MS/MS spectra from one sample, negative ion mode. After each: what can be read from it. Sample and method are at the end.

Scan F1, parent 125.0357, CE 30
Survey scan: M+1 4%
59.014[36] [C2H3O2- (loss of C3H2N2)]
68.014[9] [C3H2NO- (loss of C2H3NO)]
97.041[64] [C4H5N2O- (loss of CO)]
125.036[100] [C5H5N2O2- (precursor)]
Annotation: Ion C5H5N2O2-, likely [M-H]- of C5H6N2O2; structure open. Eluted at 2.7 min.

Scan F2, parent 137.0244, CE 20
50.932[10]
93.035[100] [C6H5O- (loss of CO2)]
93.046[21]
107.910[11]
137.025[80] [C7H5O3- (precursor)]
Annotation: Ion C7H5O3-, likely [M-H]- of C7H6O3; structure open. Eluted at 2.7 min.
Chance of each structure for C7H6O3 [M-H]-: 3-hydroxybenzoic acid, O=C(O)c1cccc(O)c1 (0.41); Salicylic acid, O=C(O)c1ccccc1O (0.08); 4-Hydroxybenzoic acid, O=C(O)c1ccc(O)cc1 (0.03); not listed (0.48)

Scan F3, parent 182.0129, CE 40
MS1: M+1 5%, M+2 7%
79.957[16]
80.965[5] [HO3S- (loss of C4H7NO2)]
88.041[3]
106.981[13] [C2H3O3S- (loss of C2H5NO2)]
152.003[100] [C3H6NO4S- (loss of CH2O)]
182.014[4] [C4H8NO5S- (precursor)]
Annotation: Ion C4H8NO5S-, likely [M-H]- of C4H9NO5S; structure open. Eluted at 2.8 min.
Chance of each structure for C4H9NO5S [M-H]-: O=CN(CO)CCS(=O)(=O)O (in silico) (0.17); N-Glycolyltaurine, O=C(CO)NCCS(=O)(=O)O (0.08); not listed (0.75)

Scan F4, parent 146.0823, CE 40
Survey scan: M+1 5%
58.030[6] [C2H4NO- (loss of C4H8O2)]
61.988[98]
66.010[26]
71.050[100] [C4H7O- (loss of C2H5NO2)]
72.009[4] [C2H2NO2- (loss of C4H10O)]
89.025[7] [C3H5O3- (loss of C3H7N)]
92.013[6]
99.045[19] [C5H7O2- (loss of CH5NO)]
102.056[5] [C4H8NO2- (loss of C2H4O)]
116.072[8] [C5H10NO2- (loss of CH2O)]
118.016[8]
119.024[6]
129.055[4]
146.082[90] [C6H12NO3- (precursor)]
Annotation: The ion is C6H12NO3-. May be an in-source fragment. Eluted at 2.8 min.

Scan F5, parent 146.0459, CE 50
58.030[11] [C2H4NO- (loss of C3H4O3)]
61.988[51]
66.010[16]
71.050[100] [C4H7O- (loss of CHNO3)]
72.009[4] [C2H2NO2- (loss of C3H6O2)]
74.025[8] [C2H4NO2- (loss of C3H4O2)]
99.045[18]
102.056[9] [C4H8NO2- (loss of CO2)]
116.072[5]
146.047[14] [C5H8NO4- (precursor)]
Annotation: The ion is C5H8NO4-. Eluted at 2.9 min.

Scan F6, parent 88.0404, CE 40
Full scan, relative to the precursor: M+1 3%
59.014[3] [C2H3O2- (loss of CH3N)]
63.003[3]
71.014[4] [C3H3O2- (loss of NH3)]
88.040[100] [C3H6NO2- (precursor)]
Annotation: Ion C3H6NO2-, likely [M-H]- of C3H7NO2; structure open. Eluted at 2.9 min.

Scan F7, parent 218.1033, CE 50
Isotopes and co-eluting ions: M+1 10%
59.014[7] [C2H3O2- (loss of C7H13NO3)]
71.014[15] [C3H3O2- (loss of C6H13NO3)]
71.050[38] [C4H7O- (loss of C5H9NO4)]
88.040[100] [C3H6NO2- (loss of C6H10O3)]
99.045[10] [C5H7O2- (loss of C4H9NO3)]
146.082[56] [C6H12NO3- (loss of C3H4O2)]
201.071[13]
202.079[45]
203.087[35]
218.104[19] [C9H16NO5- (precursor)]
Annotation: Ion C9H16NO5-, likely [M-H]- of C9H17NO5; structure open. Eluted at 2.9 min.
Chance of each structure for C9H17NO5 [M-H]-: pantothenic acid, CC(C)(CO)C(O)C(=O)NCCC(=O)O (0.30); CC(C)(CO)C(O)C(=O)OCCC(N)=O (0.04); not listed (0.66)

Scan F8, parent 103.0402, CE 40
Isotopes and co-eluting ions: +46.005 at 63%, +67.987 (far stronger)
73.030[100] [C3H5O2- (loss of CH2O)]
76.007[23]
103.040[37] [C4H7O3- (precursor)]
Annotation: The ion is C4H7O3-. Eluted at 2.9 min.

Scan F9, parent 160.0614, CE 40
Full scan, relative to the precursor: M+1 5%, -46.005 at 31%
61.989[5]
66.010[9]
70.030[5] [C3H4NO- (loss of C3H6O3)]
72.046[16] [C3H6NO- (loss of C3H4O3)]
74.025[100] [C2H4NO2- (loss of C4H6O2)]
98.025[36] [C4H4NO2- (loss of C2H6O2)]
115.950[5]
116.035[40] [C4H6NO3- (loss of C2H4O)]
116.928[25]
117.929[17]
133.027[47]
141.928[4]
160.062[16] [C6H10NO4- (precursor)]
Annotation: The ion is C6H10NO4-. Eluted at 3.0 min.

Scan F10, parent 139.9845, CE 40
59.014[28] [C2H3O2- (loss of H3NS2)]
76.023[8] [C2H6NS- (loss of O2S)]
95.935[100]
96.942[5] [HO2S2- (loss of C2H5N)]
139.985[90] [C2H6NO2S2- (precursor)]
Annotation: Ion C2H6NO2S2-, likely [M-H]- of C2H7NO2S2; structure open. Eluted at 3.1 min.
Chance of each structure for C2H7NO2S2 [M-H]-: [hydroxysulfonothioyl(methyl)amino]methane, CN(C)S(=O)(O)=S (0.48); Thiotaurine, NCCS(=O)(O)=S (0.09); not listed (0.43)

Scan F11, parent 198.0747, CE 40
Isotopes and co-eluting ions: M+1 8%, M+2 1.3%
59.014[3]
116.072[100] [C5H10NO2- (loss of C2H3NaO2)]
Annotation: Ion C7H13NNaO4-, likely [M-H+HCOONa]- of C6H13NO2; structure open. Another ion of the same compound would help confirm this. Eluted at 3.1 min.

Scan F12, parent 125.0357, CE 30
59.014[100] [C2H3O2- (loss of C3H2N2)]
81.046[26] [C4H5N2- (loss of CO2)]
125.036[79] [C5H5N2O2- (precursor)]
Annotation: Ion C5H5N2O2-, likely [M-H]- of C5H6N2O2; structure open. Eluted at 3.3 min.

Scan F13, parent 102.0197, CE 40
58.030[40] [C2H4NO- (loss of CO2)]
58.997[12]
61.989[42]
74.025[22] [C2H4NO2- (loss of CO)]
102.020[100] [C3H4NO3- (precursor)]
Annotation: The ion is C3H4NO3-. Likely class: Carboxylic acids and derivatives. Eluted at 3.3 min.

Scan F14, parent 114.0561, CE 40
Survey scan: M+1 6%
66.035[1] [C4H4N- (loss of CH4O2)]
86.025[1] [C3H4NO2- (loss of C2H4)]
114.056[100] [C5H8NO2- (precursor)]
Annotation: The ion is C5H8NO2-. Eluted at 3.3 min.

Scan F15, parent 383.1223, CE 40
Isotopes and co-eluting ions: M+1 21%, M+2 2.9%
72.009[8] [C2H2NO2-]
93.035[6] [C6H5O-]
106.043[4]
107.050[5]
119.051[14] [C8H7O-]
163.040[21] [C9H7O3-]
180.067[100] [C9H10NO3-]
201.072[5]
202.049[29] [C9H9NNaO3- (loss of C9H11NO3)]
202.079[15]
203.087[13]
383.123[29] [C18H20N2NaO6- (precursor)]
Annotation: C9H11NO3, [2M+Na-2H]-: Tyrosine or an isomer (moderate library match). NC(Cc1ccc(O)cc1)C(=O)O. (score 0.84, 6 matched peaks). Eluted at 3.4 min.

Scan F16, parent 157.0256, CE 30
59.014[100] [C2H3O2- (loss of C3H2N2O2)]
109.966[9]
112.923[38]
113.036[24] [C4H5N2O2- (loss of CO2)]
114.934[18]
Annotation: The ion is C5H5N2O4-. Eluted at 3.4 min.

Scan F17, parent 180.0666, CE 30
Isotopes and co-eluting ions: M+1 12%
72.009[17] [C2H2NO2- (loss of C7H8O)]
74.025[5] [C2H4NO2- glycinate]
93.035[12] [C6H5O- from *c1ccc(O)cc1]
106.043[2]
107.050[2] [C7H7O- from *Cc1ccc(O)cc1]
119.050[34] [C8H7O- (loss of CH3NO2)]
136.077[2] [C8H10NO- (loss of CO2)]
163.040[48] [C9H7O3- (loss of NH3)]
180.067[100] [C9H10NO3- (precursor)]
Annotation: Putatively Tyrosine (C9H11NO3, [M-H]-): NC(Cc1ccc(O)cc1)C(=O)O Co-elutes with F15, which gives this ion as a fragment: possibly formed in the source. Eluted at 3.4 min.

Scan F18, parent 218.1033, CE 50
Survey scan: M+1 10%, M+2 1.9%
59.014[4] [C2H3O2- acetate or sugar cross-ring ion]
71.014[16] [C3H3O2- (loss of C6H13NO3)]
71.050[43] [C4H7O- from *C(C)(C)CO]
88.040[100] [C3H6NO2- (loss of C6H10O3)]
99.045[12] [C5H7O2- (loss of C4H9NO3)]
116.072[3] [C5H10NO2- (loss of C4H6O3)]
146.082[58] [C6H12NO3- from *NC(=O)C(O)C(C)(C)CO]
201.071[9]
202.079[37]
203.087[26]
218.103[17] [C9H16NO5- (precursor)]
Annotation: Putatively pantothenic acid (C9H17NO5, [M-H]-): CC(C)(CO)C(O)C(=O)NCCC(=O)O. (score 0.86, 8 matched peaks). Eluted at 3.5 min.

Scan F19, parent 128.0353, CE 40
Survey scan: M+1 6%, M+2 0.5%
57.061[6]
58.030[8] [C2H4NO- (loss of C3H2O2)]
84.046[6] [C4H6NO- (loss of CO2)]
86.061[12]
88.040[100]
112.040[10]
Annotation: Best ion formula, uncertain: C5H6NO3-. Eluted at 3.5 min.

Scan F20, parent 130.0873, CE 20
58.030[1] [C2H4NO- (loss of C4H8O)]
74.025[2] [C2H4NO2- (loss of C4H8)]
86.025[2] [C3H4NO2- (loss of C3H8)]
86.061[2] [C4H8NO- (loss of C2H4O)]
87.045[3] [C4H7O2- (loss of C2H5N)]
88.040[12] [C3H6NO2- (loss of C3H6)]
97.899[1]
112.040[3]
113.024[1]
130.087[100] [C6H12NO2- (precursor)]
Annotation: Ion C6H12NO2-, likely [M-H]- of C6H13NO2; structure open. Eluted at 3.6 min.

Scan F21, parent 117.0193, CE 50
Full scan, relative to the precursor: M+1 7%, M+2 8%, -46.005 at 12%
73.030[100] [C3H5O2- (loss of CO2)]
99.009[9] [C4H3O3- (loss of H2O)]
99.926[15]
117.020[30] [C4H5O4- (precursor)]
Annotation: The ion is C4H5O4-. Eluted at 3.6 min.

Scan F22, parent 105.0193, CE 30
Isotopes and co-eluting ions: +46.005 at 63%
59.014[11] [C2H3O2- (loss of CH2O2)]
60.971[3]
73.012[3]
75.009[28] [C2H3O3- (loss of CH2O)]
105.019[100] [C3H5O4- (precursor)]
Annotation: The ion is C3H5O4-. Likely class: Organooxygen compounds. Eluted at 3.6 min.

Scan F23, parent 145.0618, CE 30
58.030[6] [C2H4NO- (loss of C3H5NO2)]
70.030[7] [C3H4NO- (loss of C2H5NO2)]
72.045[22] [C3H6NO- (loss of C2H3NO2)]
74.025[100] [C2H4NO2- (loss of C3H5NO)]
81.035[7]
83.050[77]
84.045[43] [C4H6NO- (loss of CH3NO2)]
98.025[31] [C4H4NO2- (loss of CH5NO)]
101.061[79]
101.072[18] [C4H9N2O- (loss of CO2)]
104.035[12] [C3H6NO3- (loss of C2H3N)]
116.035[78] [C4H6NO3- (loss of CH3N)]
127.040[8]
145.062[26] [C5H9N2O3- (precursor)]
Annotation: Ion C5H9N2O3-, likely [M-H]- of C5H10N2O3; structure open. Eluted at 3.6 min.
Chance of each structure for C5H10N2O3 [M-H]-: beta-Ala-Gly, NCCC(=O)NCC(=O)O (0.08); 2-acetamido-3-aminopropanoic acid, CC(=O)NC(CN)C(=O)O (0.05); not listed (0.87)

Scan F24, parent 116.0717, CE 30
72.046[15] [C3H6NO- (loss of C2H4O)]
74.025[100] [C2H4NO2- (loss of C3H6)]
98.025[22]
116.072[39] [C5H10NO2- (precursor)]
Annotation: Ion C5H10NO2-, likely [M-H]- of C5H11NO2; structure open. Eluted at 3.6 min.

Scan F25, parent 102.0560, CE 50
58.030[100] [C2H4NO- (loss of C2H4O)]
61.885[10]
74.025[62] [C2H4NO2- (loss of C2H4)]
102.056[47] [C4H8NO2- (precursor)]
Annotation: Ion C4H8NO2-, likely [M-H]- of C4H9NO2; structure open. Eluted at 3.6 min.
Chance of each structure for C4H9NO2 [M-H]-: N-Ethylglycine, CCNCC(=O)O (0.34); N-(2-Hydroxyethyl)acetamide, CC(=O)NCCO (0.08); not listed (0.58)

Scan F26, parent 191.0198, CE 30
57.035[6] [C3H5O- (loss of C3H2O6)]
67.019[3]
85.030[31] [C4H5O2- (loss of C2H2O5)]
87.009[43] [C3H3O3- (loss of C3H4O4)]
111.009[100] [C5H3O3- (loss of CH4O4)]
129.020[6] [C5H5O4- (loss of CH2O3)]
144.867[8]
154.916[7]
173.009[3] [C6H5O6- (loss of H2O)]
191.020[27] [C6H7O7- (precursor)]
Annotation: [M-H]-, C6H8O7, O=C(O)CC(O)(CC(=O)O)C(=O)O, Citric acid [level 2]. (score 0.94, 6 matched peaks). Eluted at 3.6 min.

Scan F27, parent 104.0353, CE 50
61.989[7]
72.009[7] [C2H2NO2- (loss of CH4O)]
74.025[100] [C2H4NO2- (loss of CH2O)]
104.035[36] [C3H6NO3- (precursor)]
Annotation: Ion C3H6NO3-, likely [M-H]- of C3H7NO3; structure open. Eluted at 3.6 min.
Chance of each structure for C3H7NO3 [M-H]-: SERINE, NC(CO)C(=O)O (0.11); not listed (0.89)

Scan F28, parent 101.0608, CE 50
55.019[100] [C3H3O- (loss of C2H6O)]
57.035[8] [C3H5O- (loss of C2H4O)]
59.014[44] [C2H3O2- (loss of C3H6)]
71.014[4]
73.030[58] [C3H5O2- (loss of C2H4)]
83.014[20]
101.061[13] [C5H9O2- (precursor)]
Annotation: Ion C5H9O2-, likely [M-H]- of C5H10O2; structure open. Eluted at 3.7 min.
Chance of each structure for C5H10O2 [M-H]-: Ethyl propionate, CCOC(=O)CC (0.29); 2-methylbutanoate, CCC(C)C(=O)O (0.04); not listed (0.67)

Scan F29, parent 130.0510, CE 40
86.025[41] [C3H4NO2- (loss of C2H4O)]
86.061[34] [C4H8NO- (loss of CO2)]
88.041[100] [C3H6NO2- (loss of C2H2O)]
97.899[25]
130.052[55] [C5H8NO3- (precursor)]
Annotation: The ion is C5H8NO3-. Likely class: Carboxylic acids and derivatives. Eluted at 3.8 min.

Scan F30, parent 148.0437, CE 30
70.984[100]
79.044[13]
86.007[97] [C3H4NS- (loss of C2H6O2)]
86.025[55] [C3H4NO2- (loss of C2H6S)]
98.025[28] [C4H4NO2- (loss of CH6S)]
103.956[16]
121.028[17]
Annotation: Ion C5H10NO2S-, likely [M-H]- of C5H11NO2S; structure open. Eluted at 3.8 min.
Chance of each structure for C5H11NO2S [M-H]-: Methionine, CSCCC(N)C(=O)O (0.15); 2-amino-3-dimethylsulfoniopropanoate, C[S+](C)CC(N)C(=O)[O-] (0.09); not listed (0.76)

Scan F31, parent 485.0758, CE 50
59.014[8] [C2H3O2-]
201.071[26]
202.079[100]
203.087[73]
310.909[3]
Annotation: Ion C20H21O12S-; neutral C20H22O12S, RDBE 10; structure open. Eluted at 3.9 min.

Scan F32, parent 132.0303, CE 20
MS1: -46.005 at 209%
58.030[25] [C2H4NO- (loss of C2H2O3)]
70.030[49] [C3H4NO- (loss of CH2O3)]
77.014[25]
81.944[15]
88.023[17]
102.020[79] [C3H4NO3- (loss of CH2O)]
132.031[100] [C4H6NO4- (precursor)]
Annotation: The ion is C4H6NO4-. Eluted at 3.9 min.

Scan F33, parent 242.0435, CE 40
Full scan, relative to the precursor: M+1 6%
78.959[100] [O3P- (loss of C6H13NO4)]
96.970[7] [H2O4P- (loss of C6H11NO3)]
152.996[33] [C3H6O5P- (loss of C3H7NO2)]
168.007[15] [C3H7NO5P- (loss of C3H6O2)]
171.007[31] [C3H8O6P- (loss of C3H5NO)]
201.072[9]
202.079[35]
203.087[30]
242.044[53] [C6H13NO7P- (precursor)]
Annotation: The ion is C6H13NO7P-. Likely class: Glycerophospholipids. Eluted at 3.9 min.

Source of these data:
Mass spectrometer: Thermo Orbitrap Exploris 120
Sample: run type: pooled QC; chromatography: HILIC; Atlantis Premier BEH Z-HILIC Column (2.1 × 100 mm, 1.7 μm); material: Tumor cells
Title: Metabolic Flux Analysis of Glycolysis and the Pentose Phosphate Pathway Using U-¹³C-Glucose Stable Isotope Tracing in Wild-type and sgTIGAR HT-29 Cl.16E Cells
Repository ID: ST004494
